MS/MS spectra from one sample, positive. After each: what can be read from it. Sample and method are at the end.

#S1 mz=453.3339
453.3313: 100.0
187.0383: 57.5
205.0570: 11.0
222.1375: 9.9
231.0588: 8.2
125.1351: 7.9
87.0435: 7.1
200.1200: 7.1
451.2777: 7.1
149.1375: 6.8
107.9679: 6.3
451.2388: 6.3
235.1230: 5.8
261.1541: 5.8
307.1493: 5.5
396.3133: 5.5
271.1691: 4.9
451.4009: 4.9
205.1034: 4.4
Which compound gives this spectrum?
Unknown. Eluted at 9.2 min.

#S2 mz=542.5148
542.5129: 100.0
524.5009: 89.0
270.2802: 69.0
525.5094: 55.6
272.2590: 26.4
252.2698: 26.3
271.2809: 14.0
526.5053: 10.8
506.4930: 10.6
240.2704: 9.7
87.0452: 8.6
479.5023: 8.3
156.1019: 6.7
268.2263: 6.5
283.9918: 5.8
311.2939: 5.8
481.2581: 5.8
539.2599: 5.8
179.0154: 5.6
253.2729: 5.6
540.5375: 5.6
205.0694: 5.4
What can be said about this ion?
Likely formula C33H67NO4 ([M+H]+, ion C33H68NO4+). Eluted at 9.4 min.
Peaks: 542.5129 = precursor; 524.5009 = C33H66NO3+; 506.4930 = C33H64NO2+; 311.2939 = C20H39O2+; 272.2590 = C16H34NO2+; 270.2802 = C17H36NO+; 268.2263 = C16H30NO2+; 156.1019 = C8H14NO2+

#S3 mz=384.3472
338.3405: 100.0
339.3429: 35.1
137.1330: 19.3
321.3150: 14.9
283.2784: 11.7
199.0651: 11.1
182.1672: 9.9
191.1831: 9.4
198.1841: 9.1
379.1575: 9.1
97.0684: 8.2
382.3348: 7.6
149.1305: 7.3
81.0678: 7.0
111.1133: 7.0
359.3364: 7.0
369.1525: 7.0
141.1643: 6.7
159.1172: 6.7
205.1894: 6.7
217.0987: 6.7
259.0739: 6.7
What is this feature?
Composition C23H46NO3+; not identified further. Eluted at 7.7 min.
Peaks: 338.3405 = C22H44NO+; 321.3150 = C22H41O+; 198.1841 = C12H24NO+; 159.1172 = C12H15+; 141.1643 = C10H21+; 137.1330 = C10H17+

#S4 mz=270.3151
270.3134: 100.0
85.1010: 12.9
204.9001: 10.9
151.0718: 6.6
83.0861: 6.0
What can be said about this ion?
Composition C18H40N+; not identified further. Eluted at 8.5 min.
Peaks: 270.3134 = precursor; 85.1010 = C6H13+; 83.0861 = C6H11+

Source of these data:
Source: Homo sapiens
Mass spectrometer: maXis impact HD
Preparation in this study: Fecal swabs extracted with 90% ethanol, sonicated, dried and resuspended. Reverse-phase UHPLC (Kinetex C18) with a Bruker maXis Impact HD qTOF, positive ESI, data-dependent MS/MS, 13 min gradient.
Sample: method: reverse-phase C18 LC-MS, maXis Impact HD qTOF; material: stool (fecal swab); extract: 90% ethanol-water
Dataset: American Gut Phase 1 - Metabolomics
